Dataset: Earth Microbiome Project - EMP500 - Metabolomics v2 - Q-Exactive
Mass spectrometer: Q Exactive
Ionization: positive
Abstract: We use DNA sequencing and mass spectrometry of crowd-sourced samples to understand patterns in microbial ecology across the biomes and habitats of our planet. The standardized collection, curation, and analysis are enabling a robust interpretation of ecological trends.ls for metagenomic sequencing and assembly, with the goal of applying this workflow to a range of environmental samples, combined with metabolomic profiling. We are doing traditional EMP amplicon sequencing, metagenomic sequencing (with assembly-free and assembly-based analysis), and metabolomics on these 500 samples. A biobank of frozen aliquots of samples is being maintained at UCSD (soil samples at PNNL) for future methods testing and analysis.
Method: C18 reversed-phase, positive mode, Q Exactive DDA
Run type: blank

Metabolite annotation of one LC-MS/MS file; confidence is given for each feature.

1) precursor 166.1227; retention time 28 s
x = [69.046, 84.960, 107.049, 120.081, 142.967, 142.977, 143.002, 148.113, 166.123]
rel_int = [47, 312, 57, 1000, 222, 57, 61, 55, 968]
ion = ["", "", "C7H7O+ loss of C3H9N", "C8H10N+ loss of C2H6O", "", "", "", "C10H14N+ loss of H2O", "precursor"]
Assignment: The ion is C10H16NO+. Estimated probability 1.00.

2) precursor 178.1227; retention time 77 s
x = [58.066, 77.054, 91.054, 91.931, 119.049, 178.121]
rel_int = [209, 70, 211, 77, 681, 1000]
ion = ["C3H8N+", "", "C7H7+ loss of C4H9NO", "", "C8H7O+ loss of C3H9N", "precursor"]
Assignment: The ion is C11H16NO+. Estimated probability 1.00.
Possible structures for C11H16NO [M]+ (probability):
- (3-formylphenyl)methyl-trimethylazanium, C[N+](C)(C)Cc1cccc(C=O)c1, p=0.34
- (2-formylphenyl)methyl-trimethylazanium, C[N+](C)(C)Cc1ccccc1C=O, p=0.27
- trimethyl(phenacyl)azanium, C[N+](C)(C)CC(=O)c1ccccc1, p=0.16
- (4-formylphenyl)methyl-trimethylazanium, C[N+](C)(C)Cc1ccc(C=O)cc1, p=0.04
- none of these, p=0.19

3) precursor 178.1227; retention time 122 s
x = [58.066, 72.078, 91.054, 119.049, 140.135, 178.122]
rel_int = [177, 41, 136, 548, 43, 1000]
ion = ["C3H8N+", "", "C7H7+ loss of C4H9NO", "C8H7O+ loss of C3H9N", "", "precursor"]
Assignment: The ion is C11H16NO+. Likely class: Benzene and substituted derivatives. Estimated probability 1.00.
Possible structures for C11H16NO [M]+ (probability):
- (3-formylphenyl)methyl-trimethylazanium, C[N+](C)(C)Cc1cccc(C=O)c1, p=0.34
- (2-formylphenyl)methyl-trimethylazanium, C[N+](C)(C)Cc1ccccc1C=O, p=0.27
- trimethyl(phenacyl)azanium, C[N+](C)(C)CC(=O)c1ccccc1, p=0.16
- (4-formylphenyl)methyl-trimethylazanium, C[N+](C)(C)Cc1ccc(C=O)cc1, p=0.04
- none of these, p=0.19

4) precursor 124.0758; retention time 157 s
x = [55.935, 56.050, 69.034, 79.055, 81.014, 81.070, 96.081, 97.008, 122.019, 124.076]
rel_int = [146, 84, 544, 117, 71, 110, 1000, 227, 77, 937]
ion = ["", "C3H6N+ loss of C4H4O", "C4H5O+ loss of C3H5N", "C6H7+ loss of CH3NO", "", "C6H9+ loss of HNCO", "C6H10N+ loss of CO", "", "", "precursor"]
Assignment: The ion is C7H10NO+. Estimated probability 1.00.

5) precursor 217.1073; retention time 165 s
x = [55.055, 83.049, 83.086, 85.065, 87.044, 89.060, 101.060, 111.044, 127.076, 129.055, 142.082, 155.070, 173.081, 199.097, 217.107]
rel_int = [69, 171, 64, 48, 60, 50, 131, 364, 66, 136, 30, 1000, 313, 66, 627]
ion = ["C4H7+", "C5H7O+", "C6H11+", "C5H9O+", "C4H7O2+", "C4H9O2+", "C5H9O2+", "C6H7O2+", "C7H11O2+ loss of C3H6O3", "C6H9O3+ loss of C4H8O2", "", "C8H11O3+ loss of C2H6O2", "C8H13O4+ loss of C2H4O", "C10H15O4+ loss of H2O", "precursor"]
Assignment: The ion is C10H17O5+. Estimated probability 0.99.

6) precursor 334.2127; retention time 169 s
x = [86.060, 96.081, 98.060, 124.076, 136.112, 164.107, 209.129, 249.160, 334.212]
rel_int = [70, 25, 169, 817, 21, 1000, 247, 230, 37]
ion = ["C4H8NO+", "", "C5H8NO+", "C7H10NO+", "", "C10H14NO+", "C11H17N2O2+", "C14H21N2O2+ loss of C4H7NO", "precursor"]
Assignment: Ion C18H28N3O3+, likely [M+H]+ of C18H27N3O3; structure open. Estimated probability 0.92.
Possible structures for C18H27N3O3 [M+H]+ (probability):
- O=C1CCCN1C=CCC(CCN1CCCC1=O)N1CCCC1=O (in silico), p=0.07
- O=C1CCCN1C1CC(N2CCCC2=O)CC(N2CCCC2=O)C1 (in silico), p=0.03
- none of these, p=0.90

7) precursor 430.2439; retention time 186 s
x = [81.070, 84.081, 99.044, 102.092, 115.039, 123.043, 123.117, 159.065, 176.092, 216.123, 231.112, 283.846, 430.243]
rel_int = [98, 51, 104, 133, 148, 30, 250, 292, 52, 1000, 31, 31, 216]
ion = ["C6H9+", "C5H10N+", "C5H7O2+", "C5H12NO+", "C5H7O3+", "", "C9H15+", "C7H11O4+", "C7H14NO4+", "C10H18NO4+", "", "", "precursor"]
Assignment: The ion is C21H36NO8+. Likely class: Carboxylic acids and derivatives. Estimated probability 0.99.

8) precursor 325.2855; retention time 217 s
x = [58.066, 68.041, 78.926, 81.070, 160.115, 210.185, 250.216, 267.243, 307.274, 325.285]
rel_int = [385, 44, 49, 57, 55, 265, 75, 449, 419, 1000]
ion = ["C3H8N+", "", "", "C6H9+", "", "C13H24NO+", "C16H28NO+ loss of C3H9NO", "C16H31N2O+ loss of C3H6O", "C19H35N2O+ loss of H2O", "precursor"]
Assignment: The ion is C19H37N2O2+. Estimated probability 1.00.

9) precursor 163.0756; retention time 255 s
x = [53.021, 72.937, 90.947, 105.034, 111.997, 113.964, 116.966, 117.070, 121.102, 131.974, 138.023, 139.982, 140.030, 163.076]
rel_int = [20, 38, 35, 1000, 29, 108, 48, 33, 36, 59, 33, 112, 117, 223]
ion = ["", "", "", "C7H5O+ loss of C3H6O", "", "", "", "", "", "", "", "", "", "precursor"]
Assignment: The ion is C10H11O2+. Estimated probability 0.94.
Possible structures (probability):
- 3-hydroxypropyl benzoate, O=C(OCCCO)c1ccccc1 as [M+H-H2O]+, p=0.04
- Benzoylacetone, CC(=O)CC(=O)c1ccccc1 as [M+H]+, p=0.04
- Allyl benzoate, C=CCOC(=O)c1ccccc1 as [M+H]+, p=0.04
- none of these, p=0.88

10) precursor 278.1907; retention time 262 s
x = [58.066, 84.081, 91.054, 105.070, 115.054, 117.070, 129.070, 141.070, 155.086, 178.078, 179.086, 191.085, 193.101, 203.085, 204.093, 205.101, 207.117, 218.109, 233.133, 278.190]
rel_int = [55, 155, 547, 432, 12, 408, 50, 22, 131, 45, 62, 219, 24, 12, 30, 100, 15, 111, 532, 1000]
ion = ["C3H8N+ dimethyliminium", "C5H10N+", "C7H7+ benzyl/tropylium", "C8H9+", "C9H7+", "C9H9+", "C10H9+", "C11H9+", "C12H11+", "", "C14H11+ loss of C6H13N", "C15H11+ loss of C5H13N", "C15H13+ loss of C5H11N", "", "", "C16H13+ (piece *C=C1c2ccccc2CCc2ccccc21)", "C16H15+ (piece *C=C1c2ccccc2CCc2ccccc21)", "C17H14+•", "C18H17+ loss of C2H7N", "precursor"]
Assignment: C20H23N, seen as [M+H]+. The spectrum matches Amitriptyline, CN(C)CCC=C1c2ccccc2CCc2ccccc21 (MSI level 2). No standard was run, so an isomer is possible.

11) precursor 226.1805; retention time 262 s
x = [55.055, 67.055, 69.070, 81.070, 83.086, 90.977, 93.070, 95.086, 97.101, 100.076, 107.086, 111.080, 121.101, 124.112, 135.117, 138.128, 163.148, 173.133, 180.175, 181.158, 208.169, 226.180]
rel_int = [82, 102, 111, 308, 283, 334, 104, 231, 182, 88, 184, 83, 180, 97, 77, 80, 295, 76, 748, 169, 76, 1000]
ion = ["C4H7+", "C5H7+", "C5H9+", "C6H9+", "C6H11+", "", "C7H9+", "C7H11+", "C7H13+", "C5H10NO+", "C8H11+", "C7H11O+", "C9H13+", "C8H14N+", "C10H15+ loss of C3H9NO2", "C9H16N+ loss of C4H8O2", "C12H19+ loss of CH5NO2", "C13H17+ loss of 2 H2O + NH3", "C12H22N+ loss of CH2O2", "C12H21O+ loss of CH3NO", "C13H22NO+ loss of H2O", "precursor"]
Assignment: The ion is C13H24NO2+. Estimated probability 1.00.

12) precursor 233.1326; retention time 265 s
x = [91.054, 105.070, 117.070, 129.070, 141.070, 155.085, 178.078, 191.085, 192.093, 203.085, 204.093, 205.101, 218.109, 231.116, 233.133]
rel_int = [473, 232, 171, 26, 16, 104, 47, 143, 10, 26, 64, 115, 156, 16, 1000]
ion = ["C7H7+", "C8H9+", "C9H9+", "C10H9+", "", "C12H11+ loss of C6H6", "C14H10+•", "C15H11+ loss of C3H6", "", "C16H11+ loss of C2H6", "C16H12+•", "C16H13+ loss of C2H4", "C17H14+•", "", "precursor"]
Assignment: The ion is C18H17+. Estimated probability 1.00.
